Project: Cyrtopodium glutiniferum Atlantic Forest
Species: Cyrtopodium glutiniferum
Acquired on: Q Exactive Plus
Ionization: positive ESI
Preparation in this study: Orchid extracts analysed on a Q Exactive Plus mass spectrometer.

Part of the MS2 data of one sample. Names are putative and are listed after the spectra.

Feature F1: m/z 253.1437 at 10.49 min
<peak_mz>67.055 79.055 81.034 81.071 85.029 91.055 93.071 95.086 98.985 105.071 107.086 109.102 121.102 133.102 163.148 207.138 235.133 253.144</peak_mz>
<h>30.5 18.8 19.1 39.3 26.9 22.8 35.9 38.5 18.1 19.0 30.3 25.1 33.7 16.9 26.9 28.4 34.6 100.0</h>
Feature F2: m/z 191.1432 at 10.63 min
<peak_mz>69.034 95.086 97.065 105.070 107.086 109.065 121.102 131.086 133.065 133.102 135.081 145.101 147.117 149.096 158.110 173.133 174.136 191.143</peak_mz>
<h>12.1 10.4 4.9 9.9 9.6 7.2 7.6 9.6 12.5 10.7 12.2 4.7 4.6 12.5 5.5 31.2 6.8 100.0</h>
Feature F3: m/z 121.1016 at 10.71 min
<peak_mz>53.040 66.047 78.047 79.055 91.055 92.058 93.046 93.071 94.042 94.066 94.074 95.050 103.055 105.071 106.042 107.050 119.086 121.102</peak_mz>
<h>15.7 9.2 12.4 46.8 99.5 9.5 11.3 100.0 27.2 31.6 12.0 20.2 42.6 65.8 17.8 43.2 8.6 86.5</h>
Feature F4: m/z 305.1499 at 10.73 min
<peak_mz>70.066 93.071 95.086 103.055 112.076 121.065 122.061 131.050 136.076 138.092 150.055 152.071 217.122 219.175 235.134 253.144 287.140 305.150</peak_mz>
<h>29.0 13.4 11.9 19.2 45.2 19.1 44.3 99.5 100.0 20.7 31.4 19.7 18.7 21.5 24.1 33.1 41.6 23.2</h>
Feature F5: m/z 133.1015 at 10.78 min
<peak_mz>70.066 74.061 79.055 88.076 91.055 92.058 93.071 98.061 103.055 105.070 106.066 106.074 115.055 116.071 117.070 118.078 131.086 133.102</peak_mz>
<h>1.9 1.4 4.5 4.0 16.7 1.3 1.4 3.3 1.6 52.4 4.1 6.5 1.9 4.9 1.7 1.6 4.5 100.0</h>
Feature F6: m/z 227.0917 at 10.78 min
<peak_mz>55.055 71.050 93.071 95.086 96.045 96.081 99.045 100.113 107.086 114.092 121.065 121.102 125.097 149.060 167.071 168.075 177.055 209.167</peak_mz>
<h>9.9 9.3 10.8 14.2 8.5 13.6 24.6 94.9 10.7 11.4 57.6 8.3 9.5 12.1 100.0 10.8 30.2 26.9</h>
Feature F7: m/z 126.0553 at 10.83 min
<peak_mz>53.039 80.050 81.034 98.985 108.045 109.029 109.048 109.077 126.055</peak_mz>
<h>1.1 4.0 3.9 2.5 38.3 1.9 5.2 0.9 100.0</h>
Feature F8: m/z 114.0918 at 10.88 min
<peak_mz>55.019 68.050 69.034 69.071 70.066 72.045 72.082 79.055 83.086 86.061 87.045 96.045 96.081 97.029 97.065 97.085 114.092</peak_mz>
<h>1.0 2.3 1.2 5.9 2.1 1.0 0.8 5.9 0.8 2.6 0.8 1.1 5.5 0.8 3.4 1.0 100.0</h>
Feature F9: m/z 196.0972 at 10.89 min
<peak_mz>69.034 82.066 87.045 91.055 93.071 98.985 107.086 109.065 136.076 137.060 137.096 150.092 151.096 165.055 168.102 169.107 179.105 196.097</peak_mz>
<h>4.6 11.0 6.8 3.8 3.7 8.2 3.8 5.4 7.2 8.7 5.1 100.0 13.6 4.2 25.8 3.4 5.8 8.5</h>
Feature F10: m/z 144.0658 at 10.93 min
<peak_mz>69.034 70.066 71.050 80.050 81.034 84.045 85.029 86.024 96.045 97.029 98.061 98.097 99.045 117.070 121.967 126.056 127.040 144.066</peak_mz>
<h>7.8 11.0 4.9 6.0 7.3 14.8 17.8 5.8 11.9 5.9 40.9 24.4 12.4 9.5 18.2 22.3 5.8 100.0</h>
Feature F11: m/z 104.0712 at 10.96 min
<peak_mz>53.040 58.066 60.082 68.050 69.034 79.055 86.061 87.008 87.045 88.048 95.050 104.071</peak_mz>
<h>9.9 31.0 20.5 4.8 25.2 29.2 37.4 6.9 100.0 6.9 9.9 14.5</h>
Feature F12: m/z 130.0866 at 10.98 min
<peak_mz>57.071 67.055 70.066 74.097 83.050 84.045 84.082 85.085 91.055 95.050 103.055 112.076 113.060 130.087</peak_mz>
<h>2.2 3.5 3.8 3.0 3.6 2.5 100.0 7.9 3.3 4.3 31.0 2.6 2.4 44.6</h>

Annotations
F1 (253.1437): The ion is C14H21O4+. (p = 1.00).
Fragment ions: 253.144 precursor; 207.138 C13H19O2+ (loss of CH2O2); 163.148 C12H19+ (loss of C2H2O4); 133.102 C10H13+; 121.102 C9H13+; 109.102 C8H13+; 107.086 C8H11+; 105.071 C8H9+; 95.086 C7H11+; 93.071 C7H9+; 91.055 C7H7+; 85.029 C4H5O2+; 81.071 C6H9+; 81.034 C5H5O+; 79.055 C6H7+; 67.055 C5H7+
F2 (191.1432): The ion is C13H19O+. (p = 1.00).
Fragment ions: 191.143 precursor; 173.133 C13H17+ (loss of H2O); 158.110 C12H14+•; 149.096 C10H13O+ (loss of C3H6); 147.117 C11H15+ (loss of C2H4O); 145.101 C11H13+ (loss of C2H6O); 135.081 C9H11O+ (loss of C4H8); 133.102 C10H13+ (loss of C3H6O); 133.065 C9H9O+ (loss of C4H10); 131.086 C10H11+ (loss of C3H8O); 121.102 C9H13+ (loss of C4H6O); 109.065 C7H9O+ (loss of C6H10); 107.086 C8H11+ (loss of C5H8O); 105.070 C8H9+ (loss of C5H10O); 97.065 C6H9O+ (loss of C7H10); 95.086 C7H11+ (loss of C6H8O); 69.034 C4H5O+
F3 (121.1016): The ion is C9H13+.
Fragment ions: 121.102 precursor; 105.071 C8H9+ (loss of CH4); 93.071 C7H9+ (loss of C2H4); 91.055 C7H7+ (loss of C2H6); 79.055 C6H7+ (loss of C3H6); 78.047 C6H6+•; 53.040 C4H5+ (loss of C5H8)
F4 (305.1499): Tentative composition C16H21N2O4+.
Fragment ions: 305.150 precursor; 287.140 C16H19N2O3+ (loss of H2O); 235.134 C14H19O3+ (loss of C2H2N2O); 217.122 C14H17O2+ (loss of C2H4N2O2); 152.071 C8H10NO2+; 150.055 C8H8NO2+; 138.092 C8H12NO+; 136.076 C8H10NO+; 131.050 C9H7O+; 122.061 C7H8NO+; 121.065 C8H9O+; 112.076 C6H10NO+; 103.055 C8H7+; 95.086 C7H11+; 93.071 C7H9+; 70.066 C4H8N+
F5 (133.1015): The ion is C10H13+. Class: Benzene and substituted derivatives. (p = 1.00).
Fragment ions: 133.102 precursor; 105.070 C8H9+ (loss of C2H4); 91.055 C7H7+ (loss of C3H6); 79.055 C6H7+ (loss of C4H6)
F6 (227.0917): Likely formula C11H14O5 ([M+H]+, ion C11H15O5+).
Fragment ions: 177.055 C10H9O3+ (loss of CH6O2); 167.071 C9H11O3+ (loss of C2H4O2); 149.060 C9H9O2+ (loss of C2H6O3); 125.097 C8H13O+; 121.102 C9H13+; 121.065 C8H9O+; 107.086 C8H11+; 99.045 C5H7O2+; 95.086 C7H11+; 93.071 C7H9+; 71.050 C4H7O+; 55.055 C4H7+
F7 (126.0553): The ion is C6H8NO2+. (p = 1.00).
Fragment ions: 126.055 precursor; 109.029 C6H5O2+ (loss of NH3); 108.045 C6H6NO+ (loss of H2O); 81.034 C5H5O+ (loss of CH3NO); 80.050 C5H6N+ (loss of CH2O2)
F8 (114.0918): The ion is C6H12NO+.
Fragment ions: 114.092 precursor; 97.065 C6H9O+ (loss of NH3); 96.081 C6H10N+ (loss of H2O); 86.061 C4H8NO+ (loss of C2H4); 79.055 C6H7+ (loss of H2O + NH3); 72.082 C4H10N+ (loss of C2H2O); 72.045 C3H6NO+ (loss of C3H6); 70.066 C4H8N+ (loss of C2H4O); 69.071 C5H9+ (loss of CH3NO); 69.034 C4H5O+ (loss of C2H7N); 68.050 C4H6N+ (loss of C2H6O); 55.019 C3H3O+ (loss of C3H9N)
F9 (196.0972): The ion is C10H14NO3+. (p = 1.00).
Fragment ions: 196.097 precursor; 168.102 C9H14NO2+ (loss of CO); 165.055 C9H9O3+ (loss of CH5N); 150.092 C9H12NO+ (loss of CH2O2); 137.096 C9H13O+ (loss of CHNO2); 137.060 C8H9O2+ (loss of C2H5NO); 136.076 C8H10NO+ (loss of C2H4O2); 109.065 C7H9O+ (loss of C3H5NO2); 87.045 C4H7O2+; 82.066 C5H8N+; 69.034 C4H5O+
F10 (144.0658): The ion is C6H10NO3+.
Fragment ions: 144.066 precursor; 127.040 C6H7O3+ (loss of NH3); 126.056 C6H8NO2+ (loss of H2O); 99.045 C5H7O2+ (loss of CH3NO); 98.061 C5H8NO+ (loss of CH2O2); 97.029 C5H5O2+ (loss of CH5NO); 96.045 C5H6NO+ (loss of CH4O2); 86.024 C3H4NO2+ (loss of C3H6O); 85.029 C4H5O2+ (loss of C2H5NO); 84.045 C4H6NO+ (loss of C2H4O2); 81.034 C5H5O+ (loss of CH5NO2); 80.050 C5H6N+ (loss of CH2O2 + H2O); 71.050 C4H7O+ (loss of C2H3NO2); 70.066 C4H8N+ (loss of C2H2O3); 69.034 C4H5O+ (loss of C2H5NO2)
F11 (104.0712): Likely formula C4H9NO2 ([M+H]+, ion C4H10NO2+).
Structure candidates for C4H9NO2 [M+H]+, most likely first: gamma-Aminobutyric acid, NCCCC(=O)O 0.16; something else 0.84
Fragment ions: 104.071 precursor; 87.045 C4H7O2+ (loss of NH3); 86.061 C4H8NO+ (loss of H2O); 69.034 C4H5O+ (loss of H2O + NH3); 68.050 C4H6N+ (loss of 2 H2O); 60.082 C3H10N+ (loss of CO2); 58.066 C3H8N+ (loss of CH2O2)
F12 (130.0866): Likely formula C6H11NO2 ([M+H]+, ion C6H12NO2+). (p = 0.91).
Fragment ions: 130.087 precursor; 95.050 C6H7O+ (loss of H2O + NH3); 84.082 C5H10N+ (loss of CH2O2)
